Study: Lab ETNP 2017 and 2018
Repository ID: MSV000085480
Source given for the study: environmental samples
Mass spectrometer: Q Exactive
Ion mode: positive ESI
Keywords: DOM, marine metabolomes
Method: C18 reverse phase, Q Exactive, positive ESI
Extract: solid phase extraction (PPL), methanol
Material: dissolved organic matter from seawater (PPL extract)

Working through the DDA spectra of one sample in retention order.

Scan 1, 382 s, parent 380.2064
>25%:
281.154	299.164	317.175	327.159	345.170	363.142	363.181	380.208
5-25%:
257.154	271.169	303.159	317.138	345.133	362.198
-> Composition C20H30NO6+; not identified further.
Annotated peaks: 257.154 C17H21O2+; 271.169 C18H23O2+; 281.154 C19H21O2+ (loss of CH9NO4); 299.164 C19H23O3+ (loss of CH7NO3); 303.159 C18H23O4+ (loss of C2H7NO2); 317.138 C18H21O5+ (loss of C2H9NO); 317.175 C19H25O4+ (loss of CH5NO2); 327.159 C20H23O4+ (loss of 2 H2O + NH3); 345.170 C20H25O5+ (loss of H2O + NH3); 363.181 C20H27O6+ (loss of NH3); 380.208 precursor

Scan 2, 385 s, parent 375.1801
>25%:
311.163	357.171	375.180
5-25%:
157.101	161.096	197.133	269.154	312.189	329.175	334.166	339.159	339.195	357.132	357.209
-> Composition C21H27O6+; not identified further.
Annotated peaks: 157.101 C12H13+; 161.096 C11H13O+; 197.133 C15H17+; 269.154 C18H21O2+; 311.163 C20H23O3+ (loss of CH2O2 + H2O); 329.175 C20H25O4+ (loss of CH2O2); 339.159 C21H23O4+ (loss of 2 H2O); 357.171 C21H25O5+ (loss of H2O); 375.180 precursor

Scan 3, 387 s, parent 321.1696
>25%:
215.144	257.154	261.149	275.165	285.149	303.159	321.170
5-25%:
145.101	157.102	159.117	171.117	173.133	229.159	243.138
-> Composition C18H25O5+; not identified further.
Annotated peaks: 145.101 C11H13+; 157.102 C12H13+; 159.117 C12H15+; 171.117 C13H15+; 173.133 C13H17+; 215.144 C15H19O+; 229.159 C16H21O+ (loss of C2H4O4); 243.138 C16H19O2+ (loss of C2H6O3); 257.154 C17H21O2+ (loss of CH2O2 + H2O); 261.149 C16H21O3+ (loss of C2H4O2); 275.165 C17H23O3+ (loss of CH2O2); 285.149 C18H21O3+ (loss of 2 H2O); 303.159 C18H23O4+ (loss of H2O); 321.170 precursor

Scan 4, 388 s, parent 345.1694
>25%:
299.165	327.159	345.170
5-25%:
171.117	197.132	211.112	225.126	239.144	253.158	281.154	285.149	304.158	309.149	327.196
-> Composition C20H25O5+; not identified further.
Annotated peaks: 171.117 C13H15+; 197.132 C15H17+; 211.112 C15H15O+; 239.144 C17H19O+; 253.158 C18H21O+ (loss of C2H4O4); 281.154 C19H21O2+ (loss of CH2O2 + H2O); 285.149 C18H21O3+ (loss of C2H4O2); 299.165 C19H23O3+ (loss of CH2O2); 309.149 C20H21O3+ (loss of 2 H2O); 327.159 C20H23O4+ (loss of H2O); 345.170 precursor

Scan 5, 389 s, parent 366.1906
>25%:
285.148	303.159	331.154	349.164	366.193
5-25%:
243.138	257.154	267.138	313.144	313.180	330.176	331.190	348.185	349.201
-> Likely formula C19H24O6 ([M+NH4]+, ion C19H28NO6+).
Annotated peaks: 243.138 C16H19O2+; 257.154 C17H21O2+; 267.138 C18H19O2+ (loss of CH9NO4); 285.148 C18H21O3+ (loss of CH7NO3); 303.159 C18H23O4+ (loss of CH5NO2); 313.144 C19H21O4+ (loss of 2 H2O + NH3); 331.154 C19H23O5+ (loss of H2O + NH3); 349.164 C19H25O6+ (loss of NH3); 366.193 precursor

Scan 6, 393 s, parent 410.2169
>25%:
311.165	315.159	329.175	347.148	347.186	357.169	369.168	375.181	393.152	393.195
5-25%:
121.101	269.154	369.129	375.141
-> Likely formula C21H28O7 ([M+NH4]+, ion C21H32NO7+).
Annotated peaks: 121.101 C9H13+; 269.154 C18H21O2+; 311.165 C20H23O3+ (loss of CH9NO4); 315.159 C19H23O4+ (loss of C2H9NO3); 329.175 C20H25O4+ (loss of CH7NO3); 347.148 C19H23O6+ (loss of C2H9NO); 347.186 C20H27O5+ (loss of CH5NO2); 357.169 C21H25O5+ (loss of 2 H2O + NH3); 375.181 C21H27O6+ (loss of H2O + NH3)

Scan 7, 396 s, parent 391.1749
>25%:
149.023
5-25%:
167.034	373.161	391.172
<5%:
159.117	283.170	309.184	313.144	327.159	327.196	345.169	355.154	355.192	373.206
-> Likely formula C21H26O7 ([M+H]+, ion C21H27O7+).
Chance of each structure for C21H26O7 [M+H]+: 0.24 Salvinorin B, COC(=O)C1CC(O)C(=O)C2C1(C)CCC1C(=O)OC(c3ccoc3)CC12C; 0.10 C=C1CC23CC1(O)CCC2C12C=COC(O1)C(C)(C(=O)OC)C2C3C(=O)OC; 0.06 CCOC(=O)C1CC(O)CC2C1C1CC3(OC(c4ccoc4)CC23C)C(=O)O1; 0.60 other
Annotated peaks: 149.023 C8H5O3+; 167.034 C8H7O4+; 391.172 precursor

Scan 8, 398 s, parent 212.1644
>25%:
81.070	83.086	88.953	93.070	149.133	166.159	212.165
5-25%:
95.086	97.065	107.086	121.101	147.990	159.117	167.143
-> Composition C12H22NO2+; not identified further.
Annotated peaks: 81.070 C6H9+; 83.086 C6H11+; 93.070 C7H9+; 95.086 C7H11+; 97.065 C6H9O+; 107.086 C8H11+; 121.101 C9H13+ (loss of C3H9NO2); 149.133 C11H17+ (loss of CH5NO2); 159.117 C12H15+ (loss of 2 H2O + NH3); 166.159 C11H20N+ (loss of CH2O2); 167.143 C11H19O+ (loss of CH3NO); 212.165 precursor

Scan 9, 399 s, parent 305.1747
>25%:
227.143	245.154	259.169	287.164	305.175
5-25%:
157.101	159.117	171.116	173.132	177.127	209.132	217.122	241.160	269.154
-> Composition C18H25O4+; not identified further.
Chance of each structure for C18H24O4 [M+H]+: 0.04 1-(3,5,7-triacetyl-1-adamantyl)ethanone, CC(=O)C12CC3(C(C)=O)CC(C(C)=O)(C1)CC(C(C)=O)(C2)C3; 0.04 CC12CCC34CC3(CC(=O)O)C(=O)CCC4C1(C)CCC2=O; 0.03 CC1CCC2C3=C1C(=O)OC3(O)C1(C)CC(=O)CC1CC2C; 0.89 other
Annotated peaks: 157.101 C12H13+; 159.117 C12H15+; 171.116 C13H15+; 173.132 C13H17+; 177.127 C12H17O+; 209.132 C16H17+ (loss of C2H8O4); 217.122 C14H17O2+ (loss of C4H8O2); 227.143 C16H19O+ (loss of C2H6O3); 241.160 C17H21O+ (loss of CH2O2 + H2O); 245.154 C16H21O2+ (loss of C2H4O2); 259.169 C17H23O2+ (loss of CH2O2); 269.154 C18H21O2+ (loss of 2 H2O); 287.164 C18H23O3+ (loss of H2O); 305.175 precursor

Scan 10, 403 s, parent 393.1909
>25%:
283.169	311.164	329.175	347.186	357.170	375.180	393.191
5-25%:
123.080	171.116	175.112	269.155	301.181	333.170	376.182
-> Composition C21H29O7+; not identified further.
Annotated peaks: 123.080 C8H11O+; 171.116 C13H15+; 175.112 C12H15O+; 269.155 C18H21O2+; 283.169 C19H23O2+; 301.181 C19H25O3+ (loss of C2H4O4); 311.164 C20H23O3+ (loss of CH6O4); 329.175 C20H25O4+ (loss of CH2O2 + H2O); 333.170 C19H25O5+ (loss of C2H4O2); 347.186 C20H27O5+ (loss of CH2O2); 357.170 C21H25O5+ (loss of 2 H2O); 375.180 C21H27O6+ (loss of H2O); 393.191 precursor

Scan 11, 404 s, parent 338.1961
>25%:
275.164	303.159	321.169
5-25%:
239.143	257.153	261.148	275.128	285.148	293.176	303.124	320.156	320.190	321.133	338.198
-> Likely formula C18H24O5 ([M+NH4]+, ion C18H28NO5+).
Annotated peaks: 239.143 C17H19O+ (loss of CH9NO4); 257.153 C17H21O2+ (loss of CH7NO3); 261.148 C16H21O3+ (loss of C2H7NO2); 275.128 C16H19O4+ (loss of C2H9NO); 275.164 C17H23O3+ (loss of CH5NO2); 285.148 C18H21O3+ (loss of 2 H2O + NH3); 303.159 C18H23O4+ (loss of H2O + NH3); 321.169 C18H25O5+ (loss of NH3); 338.198 precursor

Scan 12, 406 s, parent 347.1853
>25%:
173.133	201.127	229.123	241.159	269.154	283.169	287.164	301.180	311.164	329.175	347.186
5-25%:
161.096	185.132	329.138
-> Composition C20H27O5+; not identified further.
Annotated peaks: 161.096 C11H13O+; 173.133 C13H17+; 185.132 C14H17+; 201.127 C14H17O+; 229.123 C15H17O2+; 241.159 C17H21O+; 269.154 C18H21O2+ (loss of C2H6O3); 283.169 C19H23O2+ (loss of CH2O2 + H2O); 287.164 C18H23O3+ (loss of C2H4O2); 301.180 C19H25O3+ (loss of CH2O2); 311.164 C20H23O3+ (loss of 2 H2O); 329.175 C20H25O4+ (loss of H2O); 347.186 precursor
